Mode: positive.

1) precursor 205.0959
118.0644 [10] "C8H8N+ (C3H5NO2 lost)";
122.8557 [2];
142.0725 [2];
144.0804 [4] "C10H10N+ (CH3NO2 lost)";
144.9957 [6];
146.0576 [28];
147.0826 [3];
159.0864 [4];
170.0574 [2];
181.0128 [6];
188.0693 [100] "C11H10NO2+ (NH3 lost)";
189.0725 [8];
205.0962 [8] "precursor"
Identity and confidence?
[M+H]+ of Tryptophan (C11H12N2O2); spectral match. [nH]1cc(CC(N)C(=O)O)c2ccccc12 The isomer O=C(O)CNCc1c[nH]c2ccccc12 fits about as well. (Organoheterocyclic compounds / Indoles and derivatives). It comes off at 78 s.

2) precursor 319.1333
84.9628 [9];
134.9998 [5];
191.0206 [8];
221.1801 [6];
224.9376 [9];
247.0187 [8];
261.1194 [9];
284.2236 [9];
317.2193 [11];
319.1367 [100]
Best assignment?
Not annotated. It comes off at 134 s.

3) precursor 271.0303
92.0496 [5] "C6H6N+ (piece *c1ccc(N)cc1)";
108.0422 [8];
116.0205 [2];
156.0103 [100] "C6H6NO2S+ (piece *S(=O)(=O)c1ccc(N)cc1)";
157.0121 [11];
158.0149 [3];
177.9696 [2];
250.9524 [2];
271.0301 [46] "precursor"
Best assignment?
sulfamethizole, C9H10N4O2S2, [M+H]+, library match (level 2). SMILES Cc1nnc(NS(=O)(=O)c2ccc(N)cc2)s1. Compound class: Benzenoids / Benzene and substituted derivatives. It comes off at 147 s.

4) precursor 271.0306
92.0484 [3] "C6H6N+ (piece *c1ccc(N)cc1)";
108.0432 [10] "C6H6NO+";
116.0265 [3] "C3H6N3S+";
156.0103 [100] "C6H6NO2S+ (piece *S(=O)(=O)c1ccc(N)cc1)";
157.0131 [7];
158.0067 [3];
271.0312 [37] "precursor"
Which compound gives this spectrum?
Putatively sulfamethizole (C9H10N4O2S2, [M+H]+): Cc1nnc(NS(=O)(=O)c2ccc(N)cc2)s1 Regioisomers cannot be ruled out by MS2. (Benzene and substituted derivatives). It comes off at 148 s.

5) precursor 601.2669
148.8340 [3];
215.1794 [2];
221.8803 [2];
227.0860 [2];
227.1824 [2];
243.1119 [7] "C14H15N2O2+";
255.1090 [3];
271.1452 [8];
272.1323 [3];
285.1198 [8];
299.1387 [100];
300.1425 [33];
301.1218 [5] "C21H17O2+";
301.1516 [8];
302.1539 [2];
303.1344 [36];
304.1386 [6];
305.1434 [3];
351.2993 [3];
387.3200 [5];
388.3282 [4];
544.1951 [2];
599.2881 [4];
601.2606 [5] "precursor"
Which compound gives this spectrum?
Likely formula C33H36N4O7 ([M+H]+, ion C33H37N4O7+). Likely class: Tetrapyrroles and derivatives. It comes off at 217 s.

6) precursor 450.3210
76.0388 [2] "C2H6NO2+";
158.0790 [3] "C7H12NO3+";
175.1455 [5];
190.1600 [2];
201.1650 [6] "C15H21+";
211.1475 [4];
215.1789 [2] "C16H23+";
238.1377 [2];
250.1427 [2];
252.1577 [2];
254.2062 [2];
278.1790 [4];
321.2507 [6];
322.2491 [3];
339.2661 [11] "C24H35O+";
414.3000 [100] "C26H40NO3+ (2 H2O lost)";
415.3052 [28];
416.3079 [6];
432.3114 [22] "C26H42NO4+ (H2O lost)";
433.3150 [8];
450.3215 [3] "precursor"
What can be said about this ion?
Formula C26H43NO5, ion [M+H]+. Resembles Glycoursodeoxycholic acid (CC(CCC(=O)NCC(=O)O)C1CCC2C3C(O)CC4CC(O)CCC4(C)C3CCC12C) but not peak for peak; possibly an isomer. Could also be Glycohyodeoxycholic acid (CC(CCC(=O)NCC(=O)O)C1CCC2C3CC(O)C4CC(O)CCC4(C)C3CCC12C). Belongs to Lipids and lipid-like molecules / Steroids and steroid derivatives. It comes off at 224 s.

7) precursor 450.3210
76.0356 [2];
149.1282 [2];
158.0816 [4] "C7H12NO3+";
187.1437 [2];
201.1610 [11] "C15H21+";
202.1679 [2];
203.1785 [2];
215.1769 [5] "C16H23+";
227.1753 [3];
304.1896 [2];
321.2552 [3] "C24H33+";
322.2616 [3];
339.2707 [16];
414.2981 [100] "C26H40NO3+ (2 H2O lost)";
415.3045 [23];
416.3037 [3];
432.3098 [22] "C26H42NO4+ (H2O lost)";
433.3087 [8];
450.3143 [4] "precursor"
What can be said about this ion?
Level 3: C26H43NO5 | [M+H]+ | Glycoursodeoxycholic acid or isomer | CC(CCC(=O)NCC(=O)O)C1CCC2C3C(O)CC4CC(O)CCC4(C)C3CCC12C The isomer Glycohyodeoxycholic acid (CC(CCC(=O)NCC(=O)O)C1CCC2C3CC(O)C4CC(O)CCC4(C)C3CCC12C) fits about as well. Belongs to Steroids and steroid derivatives. It comes off at 225 s.

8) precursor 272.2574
82.9422 [7];
104.0735 [9];
181.0803 [8];
228.9852 [8];
233.1276 [8];
244.1501 [7];
254.2477 [100] "C16H32NO+ (H2O lost)";
255.2532 [13];
272.2552 [65] "precursor"
Annotation?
Ion formula C16H34NO2+; adduct and structure open. It comes off at 226 s.
Ranked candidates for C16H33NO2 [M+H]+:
  3-dehydrohexadecasphinganine, CCCCCCCCCCCCCC(=O)C(N)CO: 0.25
  none of these: 0.75

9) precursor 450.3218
76.0366 [3];
147.1094 [2];
155.0876 [2];
158.0796 [5] "C7H12NO3+";
161.1337 [3];
163.1097 [3];
184.0927 [2];
201.1615 [4] "C15H21+";
203.1409 [3];
213.1594 [4];
215.1808 [6];
227.1763 [2];
229.1582 [2];
238.1384 [2];
264.1597 [4];
305.1930 [2];
306.2086 [5];
318.2041 [3];
321.2556 [8] "C24H33+";
322.2731 [2];
332.2216 [4];
339.2670 [19] "C24H35O+";
340.2675 [3];
373.2691 [2];
414.3000 [100] "C26H40NO3+ (2 H2O lost)";
415.3035 [44];
416.3049 [4];
432.3122 [21] "C26H42NO4+ (H2O lost)";
433.3092 [4];
450.3199 [5] "precursor"
Annotation?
[M+H]+ of C26H43NO5. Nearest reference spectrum Glycoursodeoxycholic acid, CC(CCC(=O)NCC(=O)O)C1CCC2C3C(O)CC4CC(O)CCC4(C)C3CCC12C; the fit is partial, so an isomer is as likely. Ambiguous: Glycohyodeoxycholic acid (CC(CCC(=O)NCC(=O)O)C1CCC2C3CC(O)C4CC(O)CCC4(C)C3CCC12C) fits too. Belongs to Lipids and lipid-like molecules / Steroids and steroid derivatives. It comes off at 227 s.

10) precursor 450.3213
76.0402 [4] "C2H6NO2+";
114.0572 [5];
158.0805 [15] "C7H12NO3+";
159.1171 [4] "C12H15+";
168.9003 [4];
172.0936 [4];
188.1476 [4];
190.1271 [4];
201.1646 [6] "C15H21+";
202.1659 [5];
211.1405 [4];
215.1816 [7];
225.1486 [5] "C13H21O3+";
229.1558 [9] "C16H21O+";
243.2110 [6] "C18H27+";
252.1567 [4];
267.7083 [4];
268.1190 [5] "C13H18NO5+";
278.1743 [5] "C16H24NO3+";
281.1891 [5];
292.1863 [4];
306.8825 [4];
308.1794 [4];
311.1329 [4];
321.2592 [9];
329.1159 [7];
339.2701 [28] "C24H35O+";
369.0763 [5];
403.2430 [4];
411.0902 [5];
414.2989 [100] "C26H40NO3+ (2 H2O lost)";
415.3076 [22];
415.9786 [4];
416.2960 [5];
432.3145 [17];
433.3089 [6]
What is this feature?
[M+H]+ of C26H43NO5: Glycoursodeoxycholic acid, CC(CCC(=O)NCC(=O)O)C1CCC2C3C(O)CC4CC(O)CCC4(C)C3CCC12C, or an isomer much like it. Likely class: Steroids and steroid derivatives. It comes off at 228 s.

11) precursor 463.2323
95.0111 [6] "C5H3O2+";
113.0196 [3];
131.0387 [4];
141.0170 [30] "C6H5O4+";
159.0273 [9] "C6H7O5+";
165.0865 [9];
166.0947 [3];
174.0957 [3];
191.1061 [48] "C12H15O2+";
192.1109 [5];
203.1063 [3];
205.0861 [5] "C12H13O3+";
205.1214 [45] "C13H17O2+";
206.0857 [3];
206.1240 [12];
217.1221 [6] "C14H17O2+";
223.1164 [4] "C9H19O6+";
232.9516 [3];
243.1308 [3];
245.1145 [3];
245.1507 [19] "C16H21O2+";
246.1606 [7];
253.1250 [4] "C10H21O7+";
260.9402 [3];
285.1825 [5] "C19H25O2+";
287.0563 [3];
287.1981 [100] "C19H27O2+";
288.0959 [3];
288.2034 [25];
333.1274 [3];
358.8305 [3];
367.1385 [6] "C18H23O8+ (C7H12 lost)";
381.1518 [3];
409.2028 [3];
445.2171 [8] "C25H33O7+ (H2O lost)";
463.2286 [37] "precursor"
What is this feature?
Ion formula C25H35O8+; adduct and structure open. It comes off at 229 s.

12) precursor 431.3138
80.9519 [9];
140.9116 [5];
149.0949 [5] "C10H13O+";
149.1335 [5] "C11H17+";
161.1311 [5] "C12H17+";
177.1270 [11] "C12H17O+";
178.1282 [8];
189.1283 [8] "C13H17O+";
195.9360 [6];
213.1426 [7];
215.1352 [5];
220.9374 [8];
223.1655 [6];
226.9470 [6];
259.2425 [7] "C19H31+";
269.1873 [5] "C19H25O+";
292.9129 [5];
297.2228 [12] "C21H29O+";
297.8898 [5];
324.8128 [5];
331.2133 [5];
361.0338 [7];
367.3107 [10];
368.3074 [5];
373.1613 [7];
377.2806 [7] "C27H37O+ (3 H2O lost)";
395.2937 [44] "C27H39O2+ (2 H2O lost)";
396.2962 [17];
405.1639 [8];
410.2082 [5];
412.9750 [5];
413.3012 [39] "C27H41O3+ (H2O lost)";
414.3059 [6];
415.3213 [5];
423.1748 [5];
431.3121 [100] "precursor"
Which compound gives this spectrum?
Ion formula C27H43O4+; adduct and structure open. It comes off at 264 s.

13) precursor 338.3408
81.0702 [2] "C6H9+";
83.0852 [7] "C6H11+";
85.0998 [2] "C6H13+";
95.0842 [3] "C7H11+";
97.1012 [7] "C7H13+";
100.0748 [3] "C5H10NO+";
109.0996 [3] "C8H13+";
111.0798 [3] "C7H11O+";
111.1165 [4] "C8H15+";
114.0897 [5] "C6H12NO+";
121.1011 [5] "C9H13+";
125.0945 [4] "C8H13O+";
128.1062 [4] "C7H14NO+";
135.1159 [7] "C10H15+";
139.1487 [3] "C10H19+";
142.1212 [3] "C8H16NO+";
149.1305 [3] "C11H17+";
153.1256 [2] "C10H17O+";
163.1470 [3] "C12H19+";
167.1421 [2];
170.1524 [4] "C10H20NO+";
177.1613 [2] "C13H21+";
184.1702 [3] "C11H22NO+";
191.1771 [2];
198.1845 [2] "C12H24NO+";
212.2002 [4] "C13H26NO+";
226.2167 [2] "C14H28NO+";
254.2451 [2] "C16H32NO+ (C6H12 lost)";
268.2615 [3] "C17H34NO+ (C5H10 lost)";
282.2806 [2] "C18H36NO+ (C4H8 lost)";
296.2930 [2];
303.3046 [15] "C22H39+ (H2O + NH3 lost)";
304.3092 [3];
321.3143 [22] "C22H41O+ (NH3 lost)";
322.3173 [5];
338.3414 [100] "precursor"
Best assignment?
[M+H]+ of FA 22:1 amide, C22H43NO; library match, given at the level the spectrum supports. Compound class: fatty acid amide. It comes off at 356 s.

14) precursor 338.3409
81.0694 [2] "C6H9+";
83.0846 [3] "C6H11+";
95.0851 [4] "C7H11+";
97.1002 [6] "C7H13+";
100.0760 [3] "C5H10NO+";
109.1011 [2] "C8H13+";
111.0789 [2] "C7H11O+";
111.1153 [6] "C8H15+";
114.0901 [6] "C6H12NO+";
121.0995 [3] "C9H13+";
123.1151 [4] "C9H15+";
125.0948 [2] "C8H13O+";
125.1325 [4] "C9H17+";
128.1057 [3] "C7H14NO+";
135.1155 [4] "C10H15+";
137.1314 [2] "C10H17+";
139.1112 [2] "C9H15O+";
142.1217 [4] "C8H16NO+";
149.1316 [3] "C11H17+";
156.1375 [2] "C9H18NO+";
163.1467 [2] "C12H19+";
167.1413 [2];
170.1517 [2] "C10H20NO+";
177.1612 [2] "C13H21+";
184.1673 [2] "C11H22NO+";
198.1830 [3] "C12H24NO+";
212.2017 [2] "C13H26NO+";
226.2171 [2] "C14H28NO+";
240.2309 [3] "C15H30NO+ (C7H14 lost)";
254.2451 [3] "C16H32NO+ (C6H12 lost)";
282.2733 [2];
303.3041 [11] "C22H39+ (H2O + NH3 lost)";
304.3081 [2];
321.3139 [24] "C22H41O+ (NH3 lost)";
322.3185 [4];
338.3418 [100] "precursor"
What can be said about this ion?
Lipid FA 22:1 amide (C22H43NO, [M+H]+), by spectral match. Double-bond position and branching are not determined. (fatty acid amide). It comes off at 357 s.

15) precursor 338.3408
81.0683 [3] "C6H9+";
83.0839 [3] "C6H11+";
85.1009 [2] "C6H13+";
86.0594 [1] "C4H8NO+";
97.0643 [1] "C6H9O+";
97.1000 [6] "C7H13+";
100.0767 [2] "C5H10NO+";
109.0995 [3] "C8H13+";
111.1167 [3] "C8H15+";
114.0906 [3] "C6H12NO+";
121.1013 [3] "C9H13+";
123.1161 [3] "C9H15+";
125.0922 [1];
125.1301 [2];
128.1076 [3] "C7H14NO+";
135.1139 [4];
139.1118 [2] "C9H15O+";
142.1220 [3] "C8H16NO+";
149.1321 [2] "C11H17+";
153.1618 [1] "C11H21+";
163.1476 [2] "C12H19+";
170.1529 [4] "C10H20NO+";
184.1649 [1];
195.1730 [2] "C13H23O+";
198.1833 [3] "C12H24NO+";
212.1977 [2] "C13H26NO+";
226.2163 [4] "C14H28NO+";
240.2261 [2];
254.2470 [1] "C16H32NO+ (C6H12 lost)";
268.2634 [2] "C17H34NO+ (C5H10 lost)";
282.2783 [3] "C18H36NO+ (C4H8 lost)";
303.3018 [9] "C22H39+ (H2O + NH3 lost)";
304.3077 [4];
321.3161 [19] "C22H41O+ (NH3 lost)";
322.3191 [7];
338.3414 [100] "precursor"
Annotation?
Likely formula C22H43NO ([M+H]+, ion C22H44NO+). Likely class: Fatty Acyls. It comes off at 358 s.

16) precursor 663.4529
99.0783 [7] "C6H11O+";
107.9674 [7];
190.9013 [7];
195.9752 [5];
242.8578 [6];
253.0642 [8];
256.1024 [6];
284.8156 [7];
287.9004 [8];
288.1195 [9];
303.9361 [7];
339.1775 [7];
355.9188 [6];
383.1437 [10];
439.1948 [21];
448.6790 [6];
467.2989 [5];
495.2667 [61] "C30H40O4P+";
496.2787 [26];
497.2798 [7];
527.0990 [6];
535.3311 [6] "C34H48O3P+";
545.9859 [7];
551.3405 [21];
552.3334 [19];
553.3323 [6];
585.2230 [7];
605.8658 [6];
606.3240 [6];
607.3908 [60] "C38H56O4P+ (C4H8 lost)";
608.4061 [29];
609.3931 [10];
632.1780 [8];
661.3740 [6];
661.5381 [6];
663.4542 [100] "precursor"
Identity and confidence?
Ion formula C42H64O4P+; adduct and structure open. Likely class: Organic phosphoric acids and derivatives. It comes off at 380 s.
Ranked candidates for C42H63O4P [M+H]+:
  Tris(2,4-di-tert-butylphenyl)phosphate, CC(C)(C)c1ccc(OP(=O)(Oc2ccc(C(C)(C)C)cc2C(C)(C)C)Oc2ccc(C(C)(C)C)cc2C(C)(C)C)c(C(C)(C)C)c1: 0.21
  tris[3,5-di(butan-2-yl)phenyl] phosphate, CCC(C)c1cc(OP(=O)(Oc2cc(C(C)CC)cc(C(C)CC)c2)Oc2cc(C(C)CC)cc(C(C)CC)c2)cc(C(C)CC)c1: 0.04
  tris(2,6-ditert-butylphenyl) phosphate, CC(C)(C)c1cccc(C(C)(C)C)c1OP(=O)(Oc1c(C(C)(C)C)cccc1C(C)(C)C)Oc1c(C(C)(C)C)cccc1C(C)(C)C: 0.04
  tris(3,5-ditert-butylphenyl) phosphate, CC(C)(C)c1cc(OP(=O)(Oc2cc(C(C)(C)C)cc(C(C)(C)C)c2)Oc2cc(C(C)(C)C)cc(C(C)(C)C)c2)cc(C(C)(C)C)c1: 0.03
  none of these: 0.68

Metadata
Source: Homo sapiens
Acquired on: maXis
Project: DrugMetabolism
